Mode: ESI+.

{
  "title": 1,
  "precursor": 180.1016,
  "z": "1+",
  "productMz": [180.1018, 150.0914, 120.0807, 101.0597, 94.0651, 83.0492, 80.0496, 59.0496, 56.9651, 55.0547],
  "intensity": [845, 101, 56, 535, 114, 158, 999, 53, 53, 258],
  "ann": ["C10H14NO2+ (precursor)", "C9H12NO+", "C8H10N+", "C5H9O2+", "C6H8N+", "C5H7O+", "C5H6N+", "C3H7O+", "", "C4H7+"]
}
Ion formula C10H14NO2+; adduct and structure open. RT = 143 s.
Chance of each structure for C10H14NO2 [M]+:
  carboxybutylpyridinium, O=C(O)CCCC[n+]1ccccc1: 0.29
  other: 0.71

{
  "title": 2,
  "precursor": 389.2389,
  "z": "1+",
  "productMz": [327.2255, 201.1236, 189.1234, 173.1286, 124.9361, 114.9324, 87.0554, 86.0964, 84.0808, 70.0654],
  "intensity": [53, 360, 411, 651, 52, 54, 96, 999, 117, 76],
  "ann": ["", "C9H17N2O3+", "C8H17N2O3+", "C8H17N2O2+", "", "", "C3H7N2O+", "C5H12N+", "C5H10N+", "C4H8N+"]
}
Likely formula C17H32N4O6 ([M+H]+, ion C17H33N4O6+). Class: Polypeptides. RT = 154 s.
Chance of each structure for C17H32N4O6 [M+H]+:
  CC(C)CC(NC(=O)C(N)CO)C(=O)NC(CC(C)C)C(=O)NCC(=O)O (in silico): 0.12
  CCC(C)C(NC(=O)C(N)CO)C(=O)NC(CC(C)C)C(=O)NCC(=O)O (in silico): 0.03
  other: 0.85

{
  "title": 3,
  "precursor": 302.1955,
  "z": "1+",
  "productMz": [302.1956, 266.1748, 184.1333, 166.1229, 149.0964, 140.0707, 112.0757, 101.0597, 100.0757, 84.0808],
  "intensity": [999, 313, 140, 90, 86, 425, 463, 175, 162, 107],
  "ann": ["C15H28NO5+ (precursor)", "C15H24NO3+", "C10H18NO2+", "C10H16NO+", "C10H13O+", "C7H10NO2+", "C6H10NO+", "C5H9O2+", "C5H10NO+", "C5H10N+"]
}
Likely formula C15H27NO5 ([M+H]+, ion C15H28NO5+). Class: Fatty Acyls. RT = 157 s

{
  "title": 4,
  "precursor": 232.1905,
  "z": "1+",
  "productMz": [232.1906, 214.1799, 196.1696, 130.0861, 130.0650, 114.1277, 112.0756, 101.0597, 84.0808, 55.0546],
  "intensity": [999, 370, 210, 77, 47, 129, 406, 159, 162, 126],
  "ann": ["C12H26NO3+ (precursor)", "C12H24NO2+", "C12H22NO+", "C6H12NO2+", "", "C7H16N+", "C6H10NO+", "C5H9O2+", "C5H10N+", "C4H7+"]
}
Likely formula C12H25NO3 ([M+H]+, ion C12H26NO3+). RT = 159 s

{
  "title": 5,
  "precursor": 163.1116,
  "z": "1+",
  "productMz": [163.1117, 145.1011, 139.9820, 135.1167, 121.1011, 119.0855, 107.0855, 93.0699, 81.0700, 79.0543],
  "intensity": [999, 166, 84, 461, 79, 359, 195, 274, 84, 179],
  "ann": ["C11H15O+ (precursor)", "C11H13+", "", "C10H15+", "C9H13+", "C9H11+", "C8H11+", "C7H9+", "C6H9+", "C6H7+"]
}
Ion formula C11H15O+; adduct and structure open. May be an in-source fragment. RT = 160 s

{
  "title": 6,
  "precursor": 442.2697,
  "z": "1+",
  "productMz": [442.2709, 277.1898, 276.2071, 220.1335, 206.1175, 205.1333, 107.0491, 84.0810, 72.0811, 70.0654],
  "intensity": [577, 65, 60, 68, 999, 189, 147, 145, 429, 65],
  "ann": ["C25H36N3O4+ (precursor)", "C16H25N2O2+", "C16H26N3O+", "C13H18NO2+", "C12H16NO2+", "C12H17N2O+", "C7H7O+", "C5H10N+", "C4H10N+", "C4H8N+"]
}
Likely formula C25H35N3O4 ([M+H]+, ion C25H36N3O4+). Class: Phenols. RT = 168 s.
Chance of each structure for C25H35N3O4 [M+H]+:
  NCCCCN(CCCNC(=O)CCc1ccc(O)cc1)C(=O)CCc1ccc(O)cc1 (in silico): 0.17
  O=C(CCc1ccc(O)cc1)NCCCCNCCCNC(=O)CCc1ccc(O)cc1 (in silico): 0.03
  other: 0.80

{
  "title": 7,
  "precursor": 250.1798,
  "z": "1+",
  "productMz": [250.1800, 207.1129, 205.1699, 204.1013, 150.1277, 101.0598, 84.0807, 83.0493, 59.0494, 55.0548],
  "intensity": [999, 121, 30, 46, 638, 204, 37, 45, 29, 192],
  "ann": ["C15H24NO2+ (precursor)", "", "", "", "C10H16N+", "C5H9O2+", "C5H10N+", "C5H7O+", "C3H7O+", "C4H7+"]
}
Ion formula C15H24NO2+; adduct and structure open. RT = 172 s

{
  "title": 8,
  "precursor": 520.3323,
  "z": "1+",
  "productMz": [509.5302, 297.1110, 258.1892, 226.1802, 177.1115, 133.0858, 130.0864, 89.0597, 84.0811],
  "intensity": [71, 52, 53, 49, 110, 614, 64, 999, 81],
  "ann": ["", "", "", "C13H24NO2+", "C8H17O4+ (piece *CCOCCOCCOCCO)", "C6H13O3+ (piece *CCOCCOCCO)", "", "C4H9O2+ (piece *CCOCCO)", ""]
}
undecaethylene glycol, OCCOCCOCCOCCOCCOCCOCCOCCOCCOCCOCCO; C22H46O12, [M+NH4]+. No standard was run. Class: Organooxygen compounds. RT = 172 s.
Chance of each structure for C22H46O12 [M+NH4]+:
  undecaethylene glycol, OCCOCCOCCOCCOCCOCCOCCOCCOCCOCCOCCO: 0.93
  other: 0.07

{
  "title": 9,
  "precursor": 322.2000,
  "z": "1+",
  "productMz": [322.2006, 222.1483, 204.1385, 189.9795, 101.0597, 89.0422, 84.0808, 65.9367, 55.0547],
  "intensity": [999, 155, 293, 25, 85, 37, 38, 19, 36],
  "ann": ["C18H28NO4+ (precursor)", "C13H20NO2+", "C13H18NO+", "", "C5H9O2+", "", "C5H10N+", "", "C4H7+"]
}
Ion formula C18H28NO4+; adduct and structure open. RT = 177 s

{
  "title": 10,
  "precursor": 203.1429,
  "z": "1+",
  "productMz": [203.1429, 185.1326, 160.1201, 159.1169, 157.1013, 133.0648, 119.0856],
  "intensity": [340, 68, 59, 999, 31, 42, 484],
  "ann": ["C14H19O+ (precursor)", "C14H17+", "", "C12H15+", "", "C9H9O+", "C9H11+"]
}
Ion formula C14H19O+; adduct and structure open. RT = 177 s

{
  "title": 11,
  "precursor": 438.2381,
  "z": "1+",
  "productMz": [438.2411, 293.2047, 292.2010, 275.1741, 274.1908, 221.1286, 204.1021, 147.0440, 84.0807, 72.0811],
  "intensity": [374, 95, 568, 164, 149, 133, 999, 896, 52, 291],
  "ann": ["C25H32N3O4+ (precursor)", "", "C16H26N3O2+", "C16H23N2O2+", "C16H24N3O+", "C12H17N2O2+", "C12H14NO2+", "C9H7O2+", "", "C4H10N+"]
}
[M+H]+ of C25H31N3O4. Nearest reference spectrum Dicoumaroyl Spermidine, O=C(C=Cc1ccc(O)cc1)NCCCCNCCCNC(=O)C=Cc1ccc(O)cc1; the fit is partial, so an isomer is as likely. (Benzenoids / Benzene and substituted derivatives). RT = 180 s

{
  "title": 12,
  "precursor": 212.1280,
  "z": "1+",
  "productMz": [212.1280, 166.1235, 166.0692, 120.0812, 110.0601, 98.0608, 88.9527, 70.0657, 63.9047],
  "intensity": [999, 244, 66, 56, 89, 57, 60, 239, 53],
  "ann": ["C11H18NO3+ (precursor)", "C10H16NO+", "", "C8H10N+", "C6H8NO+", "C5H8NO+", "", "C4H8N+", ""]
}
Ion formula C11H18NO3+; adduct and structure open. RT = 182 s.
Chance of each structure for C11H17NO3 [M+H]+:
  4-methyl-2-(pent-4-ynoylamino)pentanoic acid, C#CCCC(=O)NC(CC(C)C)C(=O)O: 0.12
  3-methyl-2-(pent-4-ynoylamino)pentanoic acid, C#CCCC(=O)NC(C(=O)O)C(C)CC: 0.05
  other: 0.83

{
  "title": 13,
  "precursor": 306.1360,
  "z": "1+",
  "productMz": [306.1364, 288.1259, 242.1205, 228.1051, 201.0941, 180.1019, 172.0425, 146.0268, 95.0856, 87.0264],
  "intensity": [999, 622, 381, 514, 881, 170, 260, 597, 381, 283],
  "ann": ["C13H24NO5S+ (precursor)", "C13H22NO4S+", "C12H20NO2S+", "C11H18NO2S+", "C10H17O2S+", "C10H14NO2+", "C7H10NO2S+", "C5H8NO2S+", "C7H11+", "C4H7S+"]
}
Likely formula C13H23NO5S ([M+H]+, ion C13H24NO5S+). Class: Carboxylic acids and derivatives. RT = 187 s

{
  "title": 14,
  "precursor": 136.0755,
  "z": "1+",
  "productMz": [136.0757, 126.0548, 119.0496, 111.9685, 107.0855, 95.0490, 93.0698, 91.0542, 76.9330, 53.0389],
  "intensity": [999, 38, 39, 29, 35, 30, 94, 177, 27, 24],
  "ann": ["C8H10NO+ (precursor)", "", "C8H7O+", "", "", "C6H7O+", "C7H9+", "C7H7+", "", "C4H5+"]
}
Ion formula C8H10NO+; adduct and structure open. RT = 187 s

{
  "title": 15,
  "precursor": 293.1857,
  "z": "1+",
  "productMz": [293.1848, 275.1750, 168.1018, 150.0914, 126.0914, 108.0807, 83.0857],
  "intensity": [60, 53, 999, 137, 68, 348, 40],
  "ann": ["C16H25N2O3+ (precursor)", "C16H23N2O2+", "C9H14NO2+", "C9H12NO+", "C7H12NO+", "C7H10N+", "C6H11+"]
}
Ion formula C16H25N2O3+; adduct and structure open. RT = 188 s

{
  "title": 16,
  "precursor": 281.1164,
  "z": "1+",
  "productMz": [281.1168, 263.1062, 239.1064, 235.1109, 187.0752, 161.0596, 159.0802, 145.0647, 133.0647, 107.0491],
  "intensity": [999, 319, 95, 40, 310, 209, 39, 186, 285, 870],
  "ann": ["C18H17O3+ (precursor)", "C18H15O2+", "C16H15O2+", "C17H15O+", "C12H11O2+", "C10H9O2+", "C11H11O+", "C10H9O+", "C9H9O+", "C7H7O+"]
}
Ion formula C18H17O3+; adduct and structure open. RT = 195 s

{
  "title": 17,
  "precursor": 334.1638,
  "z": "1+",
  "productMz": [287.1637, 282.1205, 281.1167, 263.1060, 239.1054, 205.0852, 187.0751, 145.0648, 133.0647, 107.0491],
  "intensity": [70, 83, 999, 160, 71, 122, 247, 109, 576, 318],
  "ann": ["", "", "C18H17O3+", "C18H15O2+", "", "C12H13O3+", "C12H11O2+", "C10H9O+", "C9H9O+", "C7H7O+"]
}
Likely formula C18H20O5 ([M+NH4]+, ion C18H24NO5+). RT = 195 s

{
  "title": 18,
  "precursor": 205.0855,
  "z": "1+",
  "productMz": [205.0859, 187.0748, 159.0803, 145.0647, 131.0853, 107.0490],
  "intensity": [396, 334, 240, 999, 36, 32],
  "ann": ["C12H13O3+ (precursor)", "C12H11O2+", "C11H11O+", "C10H9O+", "", ""]
}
Ion formula C12H13O3+; adduct and structure open. RT = 196 s

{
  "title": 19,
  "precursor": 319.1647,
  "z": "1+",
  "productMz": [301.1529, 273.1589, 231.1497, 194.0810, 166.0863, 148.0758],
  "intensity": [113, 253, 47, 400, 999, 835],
  "ann": ["", "C16H21N2O2+", "C14H19N2O+", "C10H12NO3+", "C9H12NO2+", "C9H10NO+"]
}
Likely formula C17H22N2O4 ([M+H]+, ion C17H23N2O4+). RT = 211 s

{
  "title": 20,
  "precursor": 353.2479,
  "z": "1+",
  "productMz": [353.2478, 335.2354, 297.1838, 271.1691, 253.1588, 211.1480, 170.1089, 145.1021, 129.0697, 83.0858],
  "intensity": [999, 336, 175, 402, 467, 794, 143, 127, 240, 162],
  "ann": ["C24H33O2+ (precursor)", "C24H31O+", "C20H25O2+", "C18H23O2+", "C18H21O+", "C16H19+", "C13H14+•", "C11H13+", "C10H9+", "C6H11+"]
}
Ion formula C24H33O2+; adduct and structure open. Class: Steroids and steroid derivatives. RT = 214 s

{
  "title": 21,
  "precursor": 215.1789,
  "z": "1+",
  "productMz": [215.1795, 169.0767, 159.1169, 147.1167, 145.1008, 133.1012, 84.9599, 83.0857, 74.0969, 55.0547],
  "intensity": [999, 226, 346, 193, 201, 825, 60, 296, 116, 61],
  "ann": ["C16H23+ (precursor)", "", "C12H15+", "C11H15+", "C11H13+", "C10H13+", "", "C6H11+", "", "C4H7+"]
}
Ion formula C16H23+; adduct and structure open. RT = 219 s

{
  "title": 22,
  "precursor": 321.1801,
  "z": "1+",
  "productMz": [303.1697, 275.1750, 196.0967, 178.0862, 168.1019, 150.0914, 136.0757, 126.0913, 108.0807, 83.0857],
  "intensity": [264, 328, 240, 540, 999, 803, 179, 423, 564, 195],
  "ann": ["C17H23N2O3+", "C16H23N2O2+", "C10H14NO3+", "C10H12NO2+", "C9H14NO2+", "C9H12NO+", "C8H10NO+", "C7H12NO+", "C7H10N+", "C6H11+"]
}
Likely formula C17H24N2O4 ([M+H]+, ion C17H25N2O4+). RT = 220 s

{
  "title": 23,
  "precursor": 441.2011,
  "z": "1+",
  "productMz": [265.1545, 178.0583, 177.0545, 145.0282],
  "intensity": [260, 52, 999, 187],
  "ann": ["C14H21N2O3+ (piece *NCCCCNC(=O)C=Cc1ccc(O)c(OC)c1)", "", "C10H9O3+ feruloyl acylium", "C9H5O2+"]
}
Neutral formula C24H28N2O6 ([M+H]+); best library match Diferuloyl putrescine, SMILES COc1cc(C=CC(=O)NCCCCNC(=O)C=Cc2ccc(O)c(OC)c2)ccc1O. Isomers are not excluded. Belongs to Benzenoids / Phenols. RT = 228 s

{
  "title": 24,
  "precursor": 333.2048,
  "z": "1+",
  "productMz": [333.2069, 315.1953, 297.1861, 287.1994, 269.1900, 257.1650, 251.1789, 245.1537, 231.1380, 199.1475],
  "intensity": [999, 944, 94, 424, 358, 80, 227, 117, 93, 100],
  "ann": ["C20H29O4+ (precursor)", "C20H27O3+", "C20H25O2+", "C19H27O2+", "C19H25O+", "", "C19H23+", "C16H21O2+", "C15H19O2+", "C15H19+"]
}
Likely formula C20H28O4 ([M+H]+, ion C20H29O4+). RT = 232 s.
Chance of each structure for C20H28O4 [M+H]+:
  Gibberellin A12, C=C1CC23CC1CCC2C1(C)CCCC(C)(C(=O)O)C1C3C(=O)O: 0.24
  Marrubiin, CC1CC2OC(=O)C3(C)CCCC(C)(C23)C1(O)CCc1ccoc1: 0.24
  CC(C)(O)c1ccc2c(c1)C(O)CC1C(C)(C(=O)O)CCCC21C: 0.18
  other: 0.34

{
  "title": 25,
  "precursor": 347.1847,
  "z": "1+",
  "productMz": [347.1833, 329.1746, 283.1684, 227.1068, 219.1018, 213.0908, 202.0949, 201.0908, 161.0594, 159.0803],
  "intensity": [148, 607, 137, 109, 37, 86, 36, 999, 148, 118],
  "ann": ["C20H27O5+ (precursor)", "C20H25O4+", "C19H23O2+", "C15H15O2+", "", "C14H13O2+", "", "C13H13O2+", "C10H9O2+", "C11H11O+"]
}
Ion formula C20H27O5+; adduct and structure open. Class: Prenol lipids. RT = 238 s

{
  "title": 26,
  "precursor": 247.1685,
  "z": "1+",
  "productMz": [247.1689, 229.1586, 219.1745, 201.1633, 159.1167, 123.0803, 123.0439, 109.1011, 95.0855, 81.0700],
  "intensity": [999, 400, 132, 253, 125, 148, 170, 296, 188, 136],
  "ann": ["C16H23O2+ (precursor)", "C16H21O+", "C15H23O+", "C15H21+", "C12H15+", "C8H11O+", "C7H7O2+", "C8H13+", "C7H11+", "C6H9+"]
}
Ion formula C16H23O2+; adduct and structure open. RT = 242 s

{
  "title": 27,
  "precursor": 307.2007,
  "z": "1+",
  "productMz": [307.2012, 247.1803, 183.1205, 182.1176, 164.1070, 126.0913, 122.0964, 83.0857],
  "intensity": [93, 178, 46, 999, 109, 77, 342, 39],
  "ann": ["C17H27N2O3+ (precursor)", "C15H23N2O+", "", "C10H16NO2+", "C10H14NO+", "C7H12NO+", "C8H12N+", ""]
}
Tentative composition C17H27N2O3+. RT = 247 s

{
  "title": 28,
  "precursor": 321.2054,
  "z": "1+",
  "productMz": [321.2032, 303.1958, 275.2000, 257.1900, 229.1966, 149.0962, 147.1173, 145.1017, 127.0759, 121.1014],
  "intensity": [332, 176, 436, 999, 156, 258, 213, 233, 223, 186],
  "ann": ["C19H29O4+ (precursor)", "C19H27O3+", "C18H27O2+", "C18H25O+", "", "C10H13O+", "C11H15+", "C11H13+", "C7H11O2+", "C9H13+"]
}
Ion formula C19H29O4+; adduct and structure open. RT = 255 s

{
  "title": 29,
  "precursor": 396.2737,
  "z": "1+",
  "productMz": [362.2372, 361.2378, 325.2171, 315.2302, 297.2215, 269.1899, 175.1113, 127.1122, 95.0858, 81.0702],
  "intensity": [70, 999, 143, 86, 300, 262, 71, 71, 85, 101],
  "ann": ["", "C22H33O4+", "C22H29O2+", "C21H31O2+", "C21H29O+", "C19H25O+", "C12H15O+", "C8H15O+", "C7H11+", "C6H9+"]
}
Likely formula C22H34O5 ([M+NH4]+, ion C22H38NO5+). Class: Steroids and steroid derivatives. RT = 257 s

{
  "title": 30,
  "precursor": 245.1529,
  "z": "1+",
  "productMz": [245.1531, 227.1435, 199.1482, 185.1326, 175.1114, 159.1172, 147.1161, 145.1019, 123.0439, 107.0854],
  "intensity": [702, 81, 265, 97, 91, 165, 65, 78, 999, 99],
  "ann": ["C16H21O2+ (precursor)", "C16H19O+", "C15H19+", "C14H17+", "C12H15O+", "C12H15+", "C11H15+", "C11H13+", "C7H7O2+", "C8H11+"]
}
Ion formula C16H21O2+; adduct and structure open. RT = 259 s

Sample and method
Source: Rattus norvegicus
Mass spectrometer: Q Exactive
Preparation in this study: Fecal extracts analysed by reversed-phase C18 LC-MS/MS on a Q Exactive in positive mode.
Run details: treatment: prebiotic diet; material: feces
Project: ONR Primary - Rat - fecal
Repository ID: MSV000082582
